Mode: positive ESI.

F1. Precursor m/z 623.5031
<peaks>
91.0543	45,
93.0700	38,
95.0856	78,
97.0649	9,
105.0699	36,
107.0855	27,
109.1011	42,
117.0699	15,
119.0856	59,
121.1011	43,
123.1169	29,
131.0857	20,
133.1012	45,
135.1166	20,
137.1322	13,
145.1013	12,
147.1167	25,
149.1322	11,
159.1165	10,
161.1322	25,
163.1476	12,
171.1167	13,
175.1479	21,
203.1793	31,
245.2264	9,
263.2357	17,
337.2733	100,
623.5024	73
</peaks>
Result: Ion C41H67O4+, likely [M+H-H2O]+ of C41H68O5; structure open. Likely class: Glycerolipids. Confidence 0.93. RT 2350 s.
Peaks:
91.0543: C7H7+
93.0700: C7H9+
95.0856: C7H11+
97.0649: C6H9O+
105.0699: C8H9+
107.0855: C8H11+
109.1011: C8H13+
117.0699: C9H9+
119.0856: C9H11+
121.1011: C9H13+
123.1169: C9H15+
131.0857: C10H11+
133.1012: C10H13+
135.1166: C10H15+
137.1322: C10H17+
145.1013: C11H13+
147.1167: C11H15+
149.1322: C11H17+
159.1165: C12H15+
161.1322: C12H17+
163.1476: C12H19+
171.1167: C13H15+
175.1479: C13H19+
203.1793: C15H23+
245.2264: C18H29+
263.2357: C18H31O+
337.2733: C21H37O3+
623.5024: C41H67O4+ precursor

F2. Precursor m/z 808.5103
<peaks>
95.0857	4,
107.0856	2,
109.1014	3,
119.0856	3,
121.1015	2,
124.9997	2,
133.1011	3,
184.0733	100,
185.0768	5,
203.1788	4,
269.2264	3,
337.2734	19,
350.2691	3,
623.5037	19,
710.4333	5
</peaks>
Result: Ion C44H75NO10P+, likely [M+H]+ of C44H74NO10P; structure open. Likely class: Glycerophospholipids. Confidence 0.96. RT 2355 s.
Peaks:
95.0857: C7H11+
184.0733: C5H15NO4P+
337.2734: C21H37O3+

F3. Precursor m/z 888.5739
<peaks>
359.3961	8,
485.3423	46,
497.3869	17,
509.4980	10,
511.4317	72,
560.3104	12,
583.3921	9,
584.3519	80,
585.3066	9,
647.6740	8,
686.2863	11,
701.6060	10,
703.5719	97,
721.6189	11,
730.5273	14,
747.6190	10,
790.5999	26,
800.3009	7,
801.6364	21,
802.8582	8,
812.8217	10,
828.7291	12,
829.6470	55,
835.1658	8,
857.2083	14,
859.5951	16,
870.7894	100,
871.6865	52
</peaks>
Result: Lipid: PS 44:8 (C50H82NO10P, [M+H]+). RT 2394 s.
Peaks:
583.3921: C36H56O4P+
721.6189: C48H81O4+
790.5999: C50H80NO6+

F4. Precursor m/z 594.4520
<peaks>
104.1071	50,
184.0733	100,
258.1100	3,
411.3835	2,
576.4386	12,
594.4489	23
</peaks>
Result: LPC 23:0, C31H64NO7P, [M+H]+; lysophosphatidylcholine by its class-specific fragments. The spectrum gives chain length, not branching or attachment site. RT 2402 s.
Peaks:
104.1071: C5H14NO+
184.0733: C5H15NO4P+
576.4386: C31H63NO6P+
594.4489: C31H65NO7P+ precursor

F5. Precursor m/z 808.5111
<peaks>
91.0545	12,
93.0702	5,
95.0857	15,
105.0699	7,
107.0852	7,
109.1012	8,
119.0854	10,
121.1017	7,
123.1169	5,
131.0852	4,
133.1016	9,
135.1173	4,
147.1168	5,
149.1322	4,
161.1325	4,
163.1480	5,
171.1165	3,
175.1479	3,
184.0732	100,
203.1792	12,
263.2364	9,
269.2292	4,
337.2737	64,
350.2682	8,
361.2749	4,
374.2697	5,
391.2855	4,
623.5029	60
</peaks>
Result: phosphatidylserine; PS 38:6; C44H74NO10P; [M+H]+. RT 2420 s.
Peaks:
91.0545: C7H7+
93.0702: C7H9+
95.0857: C7H11+
105.0699: C8H9+
107.0852: C8H11+
109.1012: C8H13+
119.0854: C9H11+
121.1017: C9H13+
123.1169: C9H15+
131.0852: C10H11+
133.1016: C10H13+
147.1168: C11H15+
163.1480: C12H19+
203.1792: C15H23+
263.2364: C18H31O+
337.2737: C21H37O3+
350.2682: C21H36NO3+
374.2697: C23H36NO3+

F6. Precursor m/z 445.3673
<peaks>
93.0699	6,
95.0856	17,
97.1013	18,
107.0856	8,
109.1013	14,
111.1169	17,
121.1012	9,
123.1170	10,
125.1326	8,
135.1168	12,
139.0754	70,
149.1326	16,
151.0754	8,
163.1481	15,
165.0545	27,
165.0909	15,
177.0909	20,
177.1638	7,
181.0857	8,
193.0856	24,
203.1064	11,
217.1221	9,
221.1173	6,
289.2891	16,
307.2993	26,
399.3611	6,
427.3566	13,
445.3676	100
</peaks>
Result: The ion is C29H49O3+. Confidence 0.91. RT 2421 s.
Peaks:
93.0699: C7H9+
95.0856: C7H11+
97.1013: C7H13+
107.0856: C8H11+
109.1013: C8H13+
111.1169: C8H15+
121.1012: C9H13+
123.1170: C9H15+
125.1326: C9H17+
135.1168: C10H15+
139.0754: C8H11O2+
149.1326: C11H17+
151.0754: C9H11O2+
163.1481: C12H19+
165.0545: C9H9O3+
165.0909: C10H13O2+
177.0909: C11H13O2+
177.1638: C13H21+
181.0857: C10H13O3+
193.0856: C11H13O3+
203.1064: C13H15O2+
217.1221: C14H17O2+
221.1173: C13H17O3+
289.2891: C21H37+
307.2993: C21H39O+
399.3611: C28H47O+
427.3566: C29H47O2+
445.3676: C29H49O3+ precursor

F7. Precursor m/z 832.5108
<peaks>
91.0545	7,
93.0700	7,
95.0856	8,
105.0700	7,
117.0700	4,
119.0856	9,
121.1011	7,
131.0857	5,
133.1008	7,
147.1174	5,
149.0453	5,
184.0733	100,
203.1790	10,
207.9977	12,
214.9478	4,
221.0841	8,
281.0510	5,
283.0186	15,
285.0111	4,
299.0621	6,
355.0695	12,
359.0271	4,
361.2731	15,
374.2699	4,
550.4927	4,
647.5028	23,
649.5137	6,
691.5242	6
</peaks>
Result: Lipid PS 40:8 (C46H74NO10P, [M+H]+); chains and positions are not fixed. Confidence 0.92. RT 2473 s.
Peaks:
91.0545: C7H7+
93.0700: C7H9+
95.0856: C7H11+
105.0700: C8H9+
117.0700: C9H9+
119.0856: C9H11+
121.1011: C9H13+
131.0857: C10H11+
133.1008: C10H13+
147.1174: C11H15+
149.0453: C5H9O5+
184.0733: C5H15NO4P+
203.1790: C15H23+
361.2731: C23H37O3+
374.2699: C23H36NO3+
691.5242: C45H72O3P+

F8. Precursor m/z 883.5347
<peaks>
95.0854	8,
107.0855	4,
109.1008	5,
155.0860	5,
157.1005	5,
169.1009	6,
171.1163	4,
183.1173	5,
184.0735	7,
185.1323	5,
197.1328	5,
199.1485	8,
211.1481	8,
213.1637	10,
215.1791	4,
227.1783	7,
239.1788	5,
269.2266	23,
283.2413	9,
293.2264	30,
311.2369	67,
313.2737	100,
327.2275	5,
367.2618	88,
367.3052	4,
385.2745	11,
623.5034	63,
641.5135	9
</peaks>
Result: Lipid PI 38:6 (C47H79O13P, [M+H]+); chains and positions are not fixed. Confidence 0.96. RT 2497 s.
Peaks:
95.0854: C7H11+
107.0855: C8H11+
109.1008: C8H13+
155.0860: C12H11+
157.1005: C12H13+
169.1009: C13H13+
171.1163: C13H15+
183.1173: C14H15+
185.1323: C14H17+
197.1328: C15H17+
199.1485: C15H19+
211.1481: C16H19+
213.1637: C16H21+
215.1791: C16H23+
227.1783: C17H23+
269.2266: C20H29+
283.2413: C21H31+
313.2737: C19H37O3+
327.2275: C15H36O5P+

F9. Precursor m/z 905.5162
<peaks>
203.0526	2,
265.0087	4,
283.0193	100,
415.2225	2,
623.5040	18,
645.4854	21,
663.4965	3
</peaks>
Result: Lipid PI 38:6 (C47H79O13P, [M+Na]+); chains and positions are not fixed. Confidence 0.98. RT 2499 s.
Peaks:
265.0087: C6H11NaO8P+
283.0193: C6H13NaO9P+

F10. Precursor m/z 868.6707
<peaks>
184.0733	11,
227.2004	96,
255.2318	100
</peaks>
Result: Ion C46H94NO13+, likely [M+NH4]+ of C46H90O13; structure open. Likely class: Glycerolipids. Confidence 0.93. RT 2508 s.
Peaks:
184.0733: C9H12O4+•
227.2004: C14H27O2+
255.2318: C16H31O2+
Ranked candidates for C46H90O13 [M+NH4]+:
CCCCCCCCCCCCCC(=O)OCCOCCOCCOCCOCCOCCOCCOCCOCCOCCOC(=O)CCCCCCCCCCC (in silico) 22%
not listed 78%

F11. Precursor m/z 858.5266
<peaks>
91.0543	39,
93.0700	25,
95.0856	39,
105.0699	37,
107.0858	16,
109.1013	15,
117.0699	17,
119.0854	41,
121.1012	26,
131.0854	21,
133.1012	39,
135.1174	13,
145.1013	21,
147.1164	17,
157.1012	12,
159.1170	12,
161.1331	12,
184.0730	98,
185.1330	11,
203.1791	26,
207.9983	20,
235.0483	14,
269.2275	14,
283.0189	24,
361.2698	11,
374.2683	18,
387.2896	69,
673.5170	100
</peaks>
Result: [M+H]+ of PS 42:9, C48H76NO10P (rule-based lipid annotation). Sum composition; the individual chains are not resolved. RT 2532 s.
Peaks:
91.0543: C7H7+
93.0700: C7H9+
95.0856: C7H11+
105.0699: C8H9+
107.0858: C8H11+
109.1013: C8H13+
117.0699: C9H9+
119.0854: C9H11+
121.1012: C9H13+
131.0854: C10H11+
133.1012: C10H13+
135.1174: C10H15+
145.1013: C11H13+
147.1164: C11H15+
157.1012: C12H13+
159.1170: C12H15+
161.1331: C12H17+
185.1330: C14H17+
203.1791: C15H23+
235.0483: C11H9NO5+•
269.2275: C20H29+
374.2683: C23H36NO3+
387.2896: C25H39O3+

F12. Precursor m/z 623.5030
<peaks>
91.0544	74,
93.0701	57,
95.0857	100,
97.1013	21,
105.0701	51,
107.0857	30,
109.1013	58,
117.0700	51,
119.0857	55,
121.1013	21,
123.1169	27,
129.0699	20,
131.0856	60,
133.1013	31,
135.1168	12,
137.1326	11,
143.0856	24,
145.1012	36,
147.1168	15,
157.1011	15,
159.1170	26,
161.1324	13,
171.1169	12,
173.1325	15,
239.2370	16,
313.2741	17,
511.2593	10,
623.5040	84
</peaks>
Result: Ion C41H67O4+, likely [M+H-H2O]+ of C41H68O5; structure open. Likely class: Glycerolipids. Confidence 0.96. RT 2560 s.
Peaks:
91.0544: C7H7+
93.0701: C7H9+
95.0857: C7H11+
97.1013: C7H13+
105.0701: C8H9+
107.0857: C8H11+
109.1013: C8H13+
117.0700: C9H9+
119.0857: C9H11+
121.1013: C9H13+
123.1169: C9H15+
129.0699: C10H9+
131.0856: C10H11+
133.1013: C10H13+
135.1168: C10H15+
137.1326: C10H17+
143.0856: C11H11+
145.1012: C11H13+
147.1168: C11H15+
157.1011: C12H13+
159.1170: C12H15+
161.1324: C12H17+
171.1169: C13H15+
173.1325: C13H17+
239.2370: C16H31O+
313.2741: C19H37O3+
623.5040: C41H67O4+ precursor

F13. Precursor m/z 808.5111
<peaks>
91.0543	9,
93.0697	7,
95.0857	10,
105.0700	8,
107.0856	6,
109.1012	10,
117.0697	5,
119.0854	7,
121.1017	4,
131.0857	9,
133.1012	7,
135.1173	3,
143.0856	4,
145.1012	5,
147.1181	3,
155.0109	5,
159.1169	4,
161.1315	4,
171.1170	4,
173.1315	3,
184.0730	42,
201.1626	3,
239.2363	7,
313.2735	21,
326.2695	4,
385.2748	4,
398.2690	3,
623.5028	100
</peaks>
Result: phosphatidylserine; PS 38:6; C44H74NO10P; [M+H]+. RT 2571 s.
Peaks:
91.0543: C7H7+
93.0697: C7H9+
95.0857: C7H11+
105.0700: C8H9+
107.0856: C8H11+
109.1012: C8H13+
117.0697: C9H9+
119.0854: C9H11+
131.0857: C10H11+
133.1012: C10H13+
143.0856: C11H11+
145.1012: C11H13+
155.0109: C3H8O5P+
159.1169: C12H15+
161.1315: C12H17+
239.2363: C16H31O+
313.2735: C19H37O3+
326.2695: C19H36NO3+
385.2748: C25H37O3+

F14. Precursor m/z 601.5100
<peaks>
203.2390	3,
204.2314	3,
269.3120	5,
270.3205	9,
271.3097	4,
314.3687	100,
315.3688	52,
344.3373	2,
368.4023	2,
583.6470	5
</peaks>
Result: Unassigned. RT 2575 s.

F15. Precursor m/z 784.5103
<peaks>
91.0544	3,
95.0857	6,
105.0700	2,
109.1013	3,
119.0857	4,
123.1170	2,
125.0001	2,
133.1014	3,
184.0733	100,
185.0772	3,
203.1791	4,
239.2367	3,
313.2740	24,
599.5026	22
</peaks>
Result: Ion C42H75NO10P+, likely [M+H]+ of C42H74NO10P; structure open. Likely class: Glycerophospholipids. Confidence 0.98. RT 2627 s.
Peaks:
95.0857: C7H11+
184.0733: C5H15NO4P+
203.1791: C15H23+
313.2740: C19H37O3+
599.5026: C39H67O4+

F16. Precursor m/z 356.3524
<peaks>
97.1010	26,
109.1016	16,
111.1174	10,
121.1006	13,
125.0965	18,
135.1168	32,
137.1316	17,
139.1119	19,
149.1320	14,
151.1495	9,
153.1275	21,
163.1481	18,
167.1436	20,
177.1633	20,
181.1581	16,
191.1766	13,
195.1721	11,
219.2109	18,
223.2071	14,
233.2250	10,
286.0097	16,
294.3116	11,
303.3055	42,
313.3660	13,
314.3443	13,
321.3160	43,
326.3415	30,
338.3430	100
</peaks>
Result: Ion C22H46NO2+, likely [M+H]+ of C22H45NO2; structure open. Confidence 0.82. RT 2631 s.
Peaks:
97.1010: C7H13+
109.1016: C8H13+
111.1174: C8H15+
121.1006: C9H13+
125.0965: C8H13O+
135.1168: C10H15+
137.1316: C10H17+
139.1119: C9H15O+
149.1320: C11H17+
151.1495: C11H19+
153.1275: C10H17O+
163.1481: C12H19+
167.1436: C11H19O+
177.1633: C13H21+
181.1581: C12H21O+
303.3055: C22H39+
314.3443: C20H44NO+
321.3160: C22H41O+
326.3415: C21H44NO+
338.3430: C22H44NO+

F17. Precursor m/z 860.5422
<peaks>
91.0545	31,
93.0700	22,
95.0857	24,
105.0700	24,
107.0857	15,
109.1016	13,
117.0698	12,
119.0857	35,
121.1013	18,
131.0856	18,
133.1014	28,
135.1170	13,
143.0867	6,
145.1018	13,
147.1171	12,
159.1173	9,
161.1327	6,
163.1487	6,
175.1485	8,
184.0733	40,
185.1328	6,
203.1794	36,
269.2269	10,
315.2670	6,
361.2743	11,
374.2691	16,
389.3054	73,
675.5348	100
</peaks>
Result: phosphatidylserine; PS 42:8; C48H78NO10P; [M+H]+. Only the total of carbons and double bonds is known. RT 2660 s.
Peaks:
91.0545: C7H7+
93.0700: C7H9+
95.0857: C7H11+
105.0700: C8H9+
107.0857: C8H11+
109.1016: C8H13+
117.0698: C9H9+
119.0857: C9H11+
121.1013: C9H13+
131.0856: C10H11+
133.1014: C10H13+
135.1170: C10H15+
143.0867: C11H11+
145.1018: C11H13+
147.1171: C11H15+
159.1173: C12H15+
161.1327: C12H17+
163.1487: C12H19+
175.1485: C13H19+
185.1328: C14H17+
203.1794: C15H23+
269.2269: C20H29+
315.2670: C22H35O+
361.2743: C23H37O3+
374.2691: C23H36NO3+
389.3054: C25H41O3+

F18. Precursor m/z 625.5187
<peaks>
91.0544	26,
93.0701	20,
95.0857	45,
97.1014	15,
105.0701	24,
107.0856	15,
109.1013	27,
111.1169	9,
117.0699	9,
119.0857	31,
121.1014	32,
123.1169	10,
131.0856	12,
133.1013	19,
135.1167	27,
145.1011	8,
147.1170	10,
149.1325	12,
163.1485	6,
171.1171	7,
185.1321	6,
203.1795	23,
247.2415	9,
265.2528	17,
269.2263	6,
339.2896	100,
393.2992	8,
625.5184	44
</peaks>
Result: Ion C41H69O4+, likely [M+H-H2O]+ of C41H70O5; structure open. Confidence 0.98. RT 2663 s.
Peaks:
91.0544: C7H7+
93.0701: C7H9+
95.0857: C7H11+
97.1014: C7H13+
105.0701: C8H9+
107.0856: C8H11+
109.1013: C8H13+
111.1169: C8H15+
117.0699: C9H9+
119.0857: C9H11+
121.1014: C9H13+
123.1169: C9H15+
131.0856: C10H11+
133.1013: C10H13+
135.1167: C10H15+
145.1011: C11H13+
147.1170: C11H15+
149.1325: C11H17+
163.1485: C12H19+
171.1171: C13H15+
185.1321: C14H17+
203.1795: C15H23+
247.2415: C18H31+
265.2528: C18H33O+
269.2263: C20H29+
339.2896: C21H39O3+
393.2992: C24H41O4+
625.5184: C41H69O4+ precursor

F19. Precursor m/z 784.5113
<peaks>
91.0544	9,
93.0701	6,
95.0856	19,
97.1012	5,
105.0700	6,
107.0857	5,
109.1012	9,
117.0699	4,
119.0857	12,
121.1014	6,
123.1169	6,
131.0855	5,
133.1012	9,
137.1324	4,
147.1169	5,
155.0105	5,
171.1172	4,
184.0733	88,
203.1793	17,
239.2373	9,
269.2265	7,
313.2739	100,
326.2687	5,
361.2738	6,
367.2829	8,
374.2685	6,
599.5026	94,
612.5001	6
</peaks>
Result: phosphatidylserine; PS 36:4; C42H74NO10P; [M+H]+. RT 2688 s.
Peaks:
91.0544: C7H7+
93.0701: C7H9+
95.0856: C7H11+
97.1012: C7H13+
105.0700: C8H9+
107.0857: C8H11+
109.1012: C8H13+
117.0699: C9H9+
119.0857: C9H11+
121.1014: C9H13+
123.1169: C9H15+
131.0855: C10H11+
133.1012: C10H13+
147.1169: C11H15+
155.0105: C3H8O5P+
203.1793: C15H23+
239.2373: C16H31O+
269.2265: C20H29+
313.2739: C19H37O3+
326.2687: C19H36NO3+
361.2738: C23H37O3+
367.2829: C22H39O4+
374.2685: C23H36NO3+
599.5026: C39H67O4+

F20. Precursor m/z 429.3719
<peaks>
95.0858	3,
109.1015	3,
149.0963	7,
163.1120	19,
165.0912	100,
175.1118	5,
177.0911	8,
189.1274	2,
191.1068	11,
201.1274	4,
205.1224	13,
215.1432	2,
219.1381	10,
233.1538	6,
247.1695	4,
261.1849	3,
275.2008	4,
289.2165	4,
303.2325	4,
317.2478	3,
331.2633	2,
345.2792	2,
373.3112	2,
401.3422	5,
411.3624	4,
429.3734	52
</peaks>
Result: The ion is C29H49O2+. Likely class: Prenol lipids. Confidence 0.99. RT 2713 s.
Peaks:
149.0963: C10H13O+
163.1120: C11H15O+
165.0912: C10H13O2+
175.1118: C12H15O+
177.0911: C11H13O2+
191.1068: C12H15O2+
205.1224: C13H17O2+
219.1381: C14H19O2+
233.1538: C15H21O2+
247.1695: C16H23O2+
275.2008: C18H27O2+
289.2165: C19H29O2+
303.2325: C20H31O2+
401.3422: C27H45O2+
411.3624: C29H47O+
429.3734: C29H49O2+ precursor

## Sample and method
Species: Mus musculus; MERS coronavirus
MS platform: LTQ Orbitrap Velos
Dose: 5x10^6 pfu
Material: lung
Method: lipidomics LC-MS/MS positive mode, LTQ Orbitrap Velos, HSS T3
Strain: C57BL/6J-hDPP4
Treatment: icMERS-CoV MA1 infection, 5x10^6 pfu
Time: day 7
Data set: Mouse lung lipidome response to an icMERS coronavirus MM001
